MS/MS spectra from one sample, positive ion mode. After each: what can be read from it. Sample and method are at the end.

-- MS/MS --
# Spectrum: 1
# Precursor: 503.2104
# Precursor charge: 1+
1) <p m="137.0596" h="6"/> "C8H9O2+"
2) <p m="141.0526" h="12"/> "C5H10NaO3+"
3) <p m="155.0320" h="8"/> "C5H8NaO4+"
4) <p m="157.0472" h="6"/> "C5H10NaO4+"
5) <p m="169.0476" h="19"/> "C6H10NaO4+"
6) <p m="171.0265" h="28"/> "C5H8NaO5+"
7) <p m="172.0341" h="6"/>
8) <p m="185.0432" h="4"/> "C6H10NaO5+"
9) <p m="229.0684" h="8"/> "C8H14NaO6+"
10) <p m="257.0645" h="6"/> "C9H14NaO7+"
11) <p m="259.0793" h="4"/> "C9H16NaO7+"
12) <p m="289.0895" h="9"/> "C10H18NaO8+"
13) <p m="301.0901" h="9"/> "C11H18NaO8+"
14) <p m="317.0850" h="9"/> "C11H18NaO9+"
15) <p m="333.0792" h="13"/> "C11H18NaO10+"
16) <p m="335.0960" h="8"/> "C11H20NaO10+"
17) <p m="351.0865" h="6"/>
18) <p m="415.1584" h="6"/> "C17H28NaO10+"
19) <p m="433.1696" h="6"/> "C17H30NaO11+"
20) <p m="445.1687" h="6"/> "C18H30NaO11+"
21) <p m="485.2004" h="9"/> "C21H34NaO11+"
22) <p m="503.2101" h="100"/> "precursor"
Ion C21H36NaO12+, likely [M+Na]+ of C21H36O12; structure open. Observed at 4.5 min.

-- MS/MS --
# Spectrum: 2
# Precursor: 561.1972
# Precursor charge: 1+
1) <p m="131.0493" h="19"/> "C9H7O+"
2) <p m="163.0390" h="100"/> "C9H7O3+"
3) <p m="163.0753" h="15"/> "C10H11O2+"
4) <p m="307.0813" h="11"/> "C15H15O7+"
5) <p m="325.0912" h="3"/>
The ion is C28H33O12+. Observed at 4.5 min.

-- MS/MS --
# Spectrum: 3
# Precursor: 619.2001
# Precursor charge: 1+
1) <p m="72.9558" h="2"/>
2) <p m="83.0109" h="4"/> "C2H4NaO2+"
3) <p m="95.0106" h="6"/> "C3H4NaO2+"
4) <p m="96.0183" h="2"/>
5) <p m="101.9496" h="2"/>
6) <p m="112.0135" h="3"/>
7) <p m="113.0212" h="11"/> "C3H6NaO3+"
8) <p m="126.0293" h="2"/>
9) <p m="157.0472" h="2"/>
10) <p m="185.0421" h="22"/> "C6H10NaO5+"
11) <p m="201.0370" h="57"/> "C6H10NaO6+"
12) <p m="228.8391" h="2"/>
13) <p m="231.0627" h="13"/> "C11H12NaO4+"
14) <p m="232.0706" h="25"/> "C11H13NaO4+•"
15) <p m="249.0732" h="10"/> "C11H14NaO5+"
16) <p m="305.0639" h="5"/> "C13H14NaO7+"
17) <p m="319.0786" h="3"/> "C14H16NaO7+"
18) <p m="393.1163" h="7"/> "C17H22NaO9+"
19) <p m="409.1107" h="28"/> "C17H22NaO10+"
20) <p m="416.4234" h="2"/>
21) <p m="619.2001" h="100"/> "precursor"
Ion C28H36NaO14+, likely [M+Na]+ of C28H36O14; structure open. Observed at 4.5 min.

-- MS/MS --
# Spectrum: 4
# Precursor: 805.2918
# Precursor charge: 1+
1) <p m="167.0704" h="47"/> "C9H11O3+"
2) <p m="173.0601" h="14"/> "C11H9O2+"
3) <p m="177.0548" h="4"/> "C10H9O3+"
4) <p m="181.0497" h="53"/> "C9H9O4+"
5) <p m="205.0861" h="9"/> "C12H13O3+"
6) <p m="209.0431" h="5"/>
7) <p m="209.0810" h="9"/> "C11H13O4+"
8) <p m="233.0808" h="21"/> "C13H13O4+"
9) <p m="234.0878" h="9"/>
10) <p m="235.0961" h="20"/> "C13H15O4+"
11) <p m="303.0524" h="5"/>
12) <p m="353.1019" h="4"/> "C20H17O6+"
13) <p m="357.1325" h="24"/>
14) <p m="385.1284" h="100"/> "C21H21O7+"
15) <p m="387.1439" h="15"/> "C21H23O7+"
16) <p m="397.1286" h="8"/> "C22H21O7+"
17) <p m="403.1382" h="7"/> "C21H23O8+"
18) <p m="415.1381" h="10"/>
19) <p m="416.1463" h="6"/>
20) <p m="417.1537" h="21"/>
21) <p m="643.2393" h="59"/> "C33H39O13+"
22) <p m="805.2891" h="9"/> "precursor"
The ion is C39H49O18+. Likely class: Lignan glycosides. Observed at 4.5 min.

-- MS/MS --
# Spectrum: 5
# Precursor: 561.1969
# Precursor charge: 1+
1) <p m="131.0494" h="18"/> "C9H7O+"
2) <p m="163.0390" h="100"/> "C9H7O3+"
3) <p m="163.0756" h="16"/> "C10H11O2+"
4) <p m="181.0497" h="3"/>
5) <p m="307.0816" h="12"/> "C15H15O7+"
6) <p m="325.0932" h="3"/>
7) <p m="561.1943" h="8"/> "precursor"
Ion C28H33O12+, likely [M+H]+ of C28H32O12; structure open. Observed at 4.6 min.
Possible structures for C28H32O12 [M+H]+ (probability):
  CCC(=O)OCC=Cc1ccc(OC2OC(COC(=O)C=Cc3ccc(O)c(O)c3)C(O)C(O)C2O)c(OC)c1 (in silico): 0.17
  something else: 0.83

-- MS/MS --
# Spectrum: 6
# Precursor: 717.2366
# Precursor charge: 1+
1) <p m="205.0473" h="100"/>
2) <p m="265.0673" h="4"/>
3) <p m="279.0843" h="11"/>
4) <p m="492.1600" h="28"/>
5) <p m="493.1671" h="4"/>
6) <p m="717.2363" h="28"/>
No confident match or formula. Observed at 4.6 min.

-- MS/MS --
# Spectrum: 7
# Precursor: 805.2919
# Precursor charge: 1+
1) <p m="167.0705" h="56"/> "C9H11O3+"
2) <p m="173.0595" h="13"/> "C11H9O2+"
3) <p m="181.0497" h="66"/> "C9H9O4+"
4) <p m="205.0853" h="6"/> "C12H13O3+"
5) <p m="209.0448" h="9"/> "C10H9O5+"
6) <p m="209.0803" h="9"/> "C11H13O4+"
7) <p m="233.0813" h="22"/> "C13H13O4+"
8) <p m="234.0887" h="11"/> "C13H14O4+•"
9) <p m="235.0960" h="20"/> "C13H15O4+"
10) <p m="303.0493" h="8"/>
11) <p m="357.1336" h="24"/> "C20H21O6+"
12) <p m="385.1284" h="100"/> "C21H21O7+"
13) <p m="387.1449" h="12"/> "C21H23O7+"
14) <p m="397.1287" h="8"/> "C22H21O7+"
15) <p m="403.1375" h="5"/>
16) <p m="415.1391" h="11"/> "C22H23O8+"
17) <p m="416.1484" h="7"/>
18) <p m="417.1555" h="25"/> "C22H25O8+"
19) <p m="455.5376" h="5"/>
20) <p m="586.0655" h="6"/>
21) <p m="643.2392" h="61"/> "C33H39O13+"
22) <p m="805.2913" h="11"/> "precursor"
The ion is C39H49O18+. Observed at 4.6 min.

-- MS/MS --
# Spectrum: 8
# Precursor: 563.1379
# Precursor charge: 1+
1) <p m="127.0392" h="6"/> "C6H7O3+"
2) <p m="163.0391" h="6"/> "C9H7O3+"
3) <p m="167.0707" h="6"/> "C9H11O3+"
4) <p m="181.0496" h="80"/> "C9H9O4+"
5) <p m="203.0316" h="46"/> "C9H8NaO4+"
6) <p m="217.0868" h="3"/>
7) <p m="287.0533" h="4"/>
8) <p m="325.0919" h="7"/> "C15H17O8+"
9) <p m="343.1021" h="5"/> "C15H19O9+"
10) <p m="347.0746" h="12"/> "C15H16NaO8+"
11) <p m="365.0846" h="100"/> "C15H18NaO9+"
Ion C24H28NaO14+, likely [M+Na]+ of C24H28O14; structure open. Likely class: Tannins. Observed at 4.6 min.
Possible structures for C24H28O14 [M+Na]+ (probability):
  COc1cc(C(=O)OCC2OC(Oc3c(OC)cc(C(=O)O)cc3OC)C(O)C(O)C2O)cc(OC)c1O: 0.13
  COc1cc(C(=O)OC2OC(CO)C(O)C(O)C2OC(=O)c2cc(OC)c(O)c(OC)c2)cc(OC)c1O (in silico): 0.12
  COc1cc(C(=O)OCC2OC(OC(=O)c3cc(OC)c(O)c(OC)c3)C(O)C(O)C2O)cc(OC)c1O: 0.04
  something else: 0.71

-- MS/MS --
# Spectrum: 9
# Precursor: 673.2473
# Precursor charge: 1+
1) <p m="205.0469" h="36"/> "C9H10NaO4+"
2) <p m="263.0887" h="6"/> "C12H16NaO5+"
3) <p m="289.8893" h="3"/>
4) <p m="342.2285" h="3"/>
5) <p m="346.9189" h="3"/>
6) <p m="415.1362" h="18"/> "C20H24NaO8+"
7) <p m="429.1505" h="9"/>
8) <p m="673.2468" h="100"/> "precursor"
Ion C32H42NaO14+, likely [M+Na]+ of C32H42O14; structure open. Observed at 4.6 min.
Possible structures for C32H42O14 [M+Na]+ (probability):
  COc1cc(C(O)C(CO)Oc2c(OC)cc(C(O)C(CO)Oc3c(OC)cc(CC(O)CO)cc3OC)cc2OC)ccc1O: 0.34
  COc1cc(C(O)C(CO)Oc2c(OC)cc(C(O)C(CO)Oc3c(OC)cc(C(C)O)cc3OC)cc2OC)cc(OC)c1O (in silico): 0.05
  something else: 0.61

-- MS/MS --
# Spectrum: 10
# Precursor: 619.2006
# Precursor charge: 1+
1) <p m="63.0747" h="2"/>
2) <p m="158.9638" h="2"/>
3) <p m="167.0712" h="5"/> "C9H11O3+"
4) <p m="176.0453" h="2"/> "C8H9NaO3+•"
5) <p m="203.0527" h="15"/> "C6H12NaO6+"
6) <p m="205.0468" h="2"/> "C9H10NaO4+"
7) <p m="210.9420" h="2"/>
8) <p m="224.9378" h="2"/>
9) <p m="301.2091" h="2"/>
10) <p m="409.1262" h="9"/> "C21H22NaO7+"
11) <p m="417.1572" h="4"/>
12) <p m="439.1382" h="10"/> "C22H24NaO8+"
13) <p m="457.1460" h="4"/>
14) <p m="619.2001" h="100"/> "precursor"
Ion C28H36NaO14+, likely [M+Na]+ of C28H36O14; structure open. Observed at 4.6 min.
Possible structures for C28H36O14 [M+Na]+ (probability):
  COc1cc(C2OC(OC3OC(CO)C(O)C(O)C3O)C3C(c4cc(OC)c(O)c(OC)c4)OCC23)cc(OC)c1O (in silico): 0.13
  COc1cc(C(=O)C2COC(c3cc(OC)c(O)c(OC)c3)C2COC2OC(CO)C(O)C(O)C2O)cc(OC)c1O: 0.09
  COc1cc(CC2C(=O)OCC2C(OC2OC(CO)C(O)C(O)C2O)c2cc(OC)c(O)c(OC)c2)cc(OC)c1O (in silico): 0.03
  something else: 0.75

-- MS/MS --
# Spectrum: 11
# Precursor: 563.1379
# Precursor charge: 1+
1) <p m="163.0387" h="10"/> "C9H7O3+"
2) <p m="166.2153" h="5"/>
3) <p m="167.0708" h="16"/> "C9H11O3+"
4) <p m="181.0495" h="69"/> "C9H9O4+"
5) <p m="203.0314" h="42"/> "C9H8NaO4+"
6) <p m="287.0534" h="6"/> "C13H12NaO6+"
7) <p m="325.0945" h="7"/>
8) <p m="343.1021" h="6"/> "C15H19O9+"
9) <p m="347.0737" h="9"/> "C15H16NaO8+"
10) <p m="365.0850" h="100"/> "C15H18NaO9+"
Ion C24H28NaO14+, likely [M+Na]+ of C24H28O14; structure open. Observed at 4.6 min.
Possible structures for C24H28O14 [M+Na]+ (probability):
  COc1cc(C(=O)OCC2OC(Oc3c(OC)cc(C(=O)O)cc3OC)C(O)C(O)C2O)cc(OC)c1O: 0.13
  COc1cc(C(=O)OC2OC(CO)C(O)C(O)C2OC(=O)c2cc(OC)c(O)c(OC)c2)cc(OC)c1O (in silico): 0.12
  COc1cc(C(=O)OCC2OC(OC(=O)c3cc(OC)c(O)c(OC)c3)C(O)C(O)C2O)cc(OC)c1O: 0.04
  something else: 0.71

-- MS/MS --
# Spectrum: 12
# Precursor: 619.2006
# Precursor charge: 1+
1) <p m="52.0037" h="1"/>
2) <p m="69.8988" h="2"/>
3) <p m="84.0810" h="1"/>
4) <p m="104.1031" h="2"/>
5) <p m="163.0381" h="2"/>
6) <p m="167.0706" h="5"/> "C9H11O3+"
7) <p m="176.0436" h="2"/>
8) <p m="203.0533" h="16"/> "C6H12NaO6+"
9) <p m="387.1421" h="3"/> "C19H24NaO7+"
10) <p m="409.1246" h="11"/>
11) <p m="417.1546" h="5"/> "C22H25O8+"
12) <p m="439.1372" h="9"/> "C22H24NaO8+"
13) <p m="619.2004" h="100"/> "precursor"
Ion C28H36NaO14+, likely [M+Na]+ of C28H36O14; structure open. Observed at 4.6 min.
Possible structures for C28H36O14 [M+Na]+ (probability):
  COc1cc(C2OC(OC3OC(CO)C(O)C(O)C3O)C3C(c4cc(OC)c(O)c(OC)c4)OCC23)cc(OC)c1O (in silico): 0.13
  COc1cc(C(=O)C2COC(c3cc(OC)c(O)c(OC)c3)C2COC2OC(CO)C(O)C(O)C2O)cc(OC)c1O: 0.09
  COc1cc(CC2C(=O)OCC2C(OC2OC(CO)C(O)C(O)C2O)c2cc(OC)c(O)c(OC)c2)cc(OC)c1O (in silico): 0.03
  something else: 0.75

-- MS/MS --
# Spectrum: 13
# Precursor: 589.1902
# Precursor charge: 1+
1) <p m="50.9130" h="1"/>
2) <p m="113.0212" h="4"/> "C3H6NaO3+"
3) <p m="138.8262" h="1"/>
4) <p m="139.9437" h="1"/>
5) <p m="158.9951" h="1"/>
6) <p m="166.7903" h="1"/>
7) <p m="185.0418" h="5"/> "C6H10NaO5+"
8) <p m="201.0373" h="11"/> "C6H10NaO6+"
9) <p m="202.0605" h="4"/> "C10H11NaO3+•"
10) <p m="203.0527" h="28"/> "C6H12NaO6+"
11) <p m="230.0546" h="4"/> "C11H11NaO4+•"
12) <p m="231.0640" h="2"/> "C11H12NaO4+"
13) <p m="269.1560" h="1"/>
14) <p m="379.1092" h="2"/>
15) <p m="381.1115" h="2"/>
16) <p m="532.4971" h="1"/>
17) <p m="589.1895" h="100"/> "precursor"
Ion C27H34NaO13+, likely [M+Na]+ of C27H34O13; structure open. Observed at 4.6 min.

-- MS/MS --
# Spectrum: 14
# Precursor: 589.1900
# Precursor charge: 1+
1) <p m="95.0110" h="1"/>
2) <p m="113.0212" h="3"/> "C3H6NaO3+"
3) <p m="185.0421" h="5"/> "C6H10NaO5+"
4) <p m="201.0370" h="11"/> "C6H10NaO6+"
5) <p m="202.0599" h="3"/> "C10H11NaO3+•"
6) <p m="203.0526" h="34"/> "C6H12NaO6+"
7) <p m="217.0466" h="2"/> "C10H10NaO4+"
8) <p m="230.0553" h="4"/> "C11H11NaO4+•"
9) <p m="231.0626" h="3"/> "C11H12NaO4+"
10) <p m="379.1127" h="2"/>
11) <p m="381.1162" h="2"/> "C16H22NaO9+"
12) <p m="395.1301" h="2"/>
13) <p m="409.1277" h="1"/>
14) <p m="427.1372" h="2"/> "C21H24NaO8+"
15) <p m="589.1895" h="100"/> "precursor"
Ion C27H34NaO13+, likely [M+Na]+ of C27H34O13; structure open. Observed at 4.6 min.

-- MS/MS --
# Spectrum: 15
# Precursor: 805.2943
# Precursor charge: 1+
1) <p m="167.0702" h="68"/> "C9H11O3+"
2) <p m="173.0598" h="14"/> "C11H9O2+"
3) <p m="181.0497" h="62"/> "C9H9O4+"
4) <p m="195.0660" h="7"/> "C10H11O4+"
5) <p m="203.0708" h="7"/> "C12H11O3+"
6) <p m="205.0842" h="6"/>
7) <p m="209.0448" h="27"/> "C10H9O5+"
8) <p m="209.0807" h="17"/> "C11H13O4+"
9) <p m="233.0805" h="28"/> "C13H13O4+"
10) <p m="234.0876" h="13"/>
11) <p m="235.0967" h="24"/> "C13H15O4+"
12) <p m="303.0500" h="25"/> "C15H11O7+"
13) <p m="357.1337" h="22"/> "C20H21O6+"
14) <p m="385.1288" h="100"/> "C21H21O7+"
15) <p m="387.1417" h="14"/>
16) <p m="403.1388" h="12"/> "C21H23O8+"
17) <p m="415.1386" h="12"/> "C22H23O8+"
18) <p m="417.1552" h="23"/> "C22H25O8+"
19) <p m="643.2404" h="66"/> "C33H39O13+"
20) <p m="653.1439" h="7"/>
21) <p m="658.2836" h="7"/>
22) <p m="762.3214" h="6"/>
The ion is C39H49O18+. Observed at 4.7 min.

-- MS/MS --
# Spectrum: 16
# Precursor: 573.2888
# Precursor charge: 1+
1) <p m="333.0792" h="48"/> "C11H18NaO10+"
2) <p m="335.0948" h="14"/> "C11H20NaO10+"
3) <p m="573.2881" h="100"/> "precursor"
Ion C26H46NaO12+, likely [M+Na]+ of C26H46O12; structure open. Observed at 4.7 min.

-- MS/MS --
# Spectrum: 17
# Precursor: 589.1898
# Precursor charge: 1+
1) <p m="112.0132" h="2"/>
2) <p m="113.0209" h="2"/> "C3H6NaO3+"
3) <p m="137.0593" h="2"/> "C8H9O2+"
4) <p m="154.1000" h="1"/>
5) <p m="161.0597" h="2"/> "C10H9O2+"
6) <p m="175.0758" h="2"/> "C11H11O2+"
7) <p m="193.0856" h="3"/> "C11H13O3+"
8) <p m="201.0370" h="5"/> "C6H10NaO6+"
9) <p m="202.0598" h="3"/> "C10H11NaO3+•"
10) <p m="203.0527" h="26"/> "C6H12NaO6+"
11) <p m="215.0675" h="8"/> "C11H12NaO3+"
12) <p m="217.0472" h="21"/> "C10H10NaO4+"
13) <p m="217.0810" h="2"/>
14) <p m="230.0541" h="3"/>
15) <p m="283.2321" h="1"/>
16) <p m="322.9514" h="2"/>
17) <p m="379.1114" h="2"/>
18) <p m="389.1733" h="1"/> "C23H26NaO4+"
19) <p m="395.1318" h="15"/> "C17H24NaO9+"
20) <p m="576.1575" h="2"/>
21) <p m="589.1888" h="100"/> "precursor"
Ion C27H34NaO13+, likely [M+Na]+ of C27H34O13; structure open. Observed at 4.7 min.

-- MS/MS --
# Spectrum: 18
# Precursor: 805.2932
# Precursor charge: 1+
1) <p m="85.0290" h="6"/> "C4H5O2+"
2) <p m="167.0703" h="74"/> "C9H11O3+"
3) <p m="173.0600" h="10"/> "C11H9O2+"
4) <p m="177.0554" h="9"/> "C10H9O3+"
5) <p m="181.0494" h="56"/> "C9H9O4+"
6) <p m="195.0650" h="8"/> "C10H11O4+"
7) <p m="205.0865" h="11"/> "C12H13O3+"
8) <p m="209.0445" h="21"/> "C10H9O5+"
9) <p m="209.0804" h="10"/> "C11H13O4+"
10) <p m="223.0701" h="6"/>
11) <p m="233.0816" h="29"/> "C13H13O4+"
12) <p m="234.0875" h="7"/>
13) <p m="235.0968" h="29"/> "C13H15O4+"
14) <p m="303.0501" h="18"/> "C15H11O7+"
15) <p m="357.1342" h="30"/> "C20H21O6+"
16) <p m="385.1279" h="100"/> "C21H21O7+"
17) <p m="387.1421" h="17"/>
18) <p m="397.1284" h="16"/> "C22H21O7+"
19) <p m="415.1365" h="13"/>
20) <p m="417.1547" h="34"/> "C22H25O8+"
21) <p m="643.2391" h="56"/> "C33H39O13+"
22) <p m="805.2913" h="16"/> "precursor"
The ion is C39H49O18+. Observed at 4.7 min.

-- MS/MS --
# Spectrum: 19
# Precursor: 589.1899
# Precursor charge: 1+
1) <p m="85.0292" h="2"/>
2) <p m="127.0392" h="3"/> "C6H7O3+"
3) <p m="137.0595" h="14"/> "C8H9O2+"
4) <p m="149.9796" h="2"/>
5) <p m="161.0601" h="3"/> "C10H9O2+"
6) <p m="175.0755" h="7"/> "C11H11O2+"
7) <p m="184.0506" h="3"/>
8) <p m="185.0571" h="4"/> "C10H10NaO2+"
9) <p m="201.0375" h="4"/> "C6H10NaO6+"
10) <p m="201.2495" h="2"/>
11) <p m="203.0526" h="5"/> "C6H12NaO6+"
12) <p m="215.0677" h="25"/> "C11H12NaO3+"
13) <p m="217.0472" h="60"/> "C10H10NaO4+"
14) <p m="250.8501" h="2"/>
15) <p m="279.1012" h="2"/>
16) <p m="291.1021" h="4"/> "C19H15O3+"
17) <p m="311.1284" h="8"/> "C19H19O4+"
18) <p m="323.1294" h="6"/> "C20H19O4+"
19) <p m="335.0437" h="4"/>
20) <p m="335.0772" h="3"/> "C16H15O8+"
21) <p m="395.1315" h="45"/> "C17H24NaO9+"
22) <p m="589.1896" h="100"/> "precursor"
Ion C27H34NaO13+, likely [M+Na]+ of C27H34O13; structure open. Observed at 4.7 min.

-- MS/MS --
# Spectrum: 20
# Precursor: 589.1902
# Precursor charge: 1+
1) <p m="85.0288" h="5"/> "C4H5O2+"
2) <p m="137.0596" h="22"/> "C8H9O2+"
3) <p m="161.0598" h="10"/> "C10H9O2+"
4) <p m="175.0755" h="9"/> "C11H11O2+"
5) <p m="215.0680" h="14"/> "C11H12NaO3+"
6) <p m="217.0475" h="38"/> "C10H10NaO4+"
7) <p m="279.1024" h="6"/> "C18H15O3+"
8) <p m="311.1291" h="13"/> "C19H19O4+"
9) <p m="323.1279" h="7"/> "C20H19O4+"
10) <p m="351.0922" h="5"/> "C13H19O11+"
11) <p m="395.1311" h="25"/> "C17H24NaO9+"
12) <p m="589.1899" h="100"/> "precursor"
Ion C27H34NaO13+, likely [M+Na]+ of C27H34O13; structure open. Observed at 4.7 min.

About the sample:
Organism or sample type: Euthamia graminifolia
Mass spectrometer: Orbitrap Fusion
Run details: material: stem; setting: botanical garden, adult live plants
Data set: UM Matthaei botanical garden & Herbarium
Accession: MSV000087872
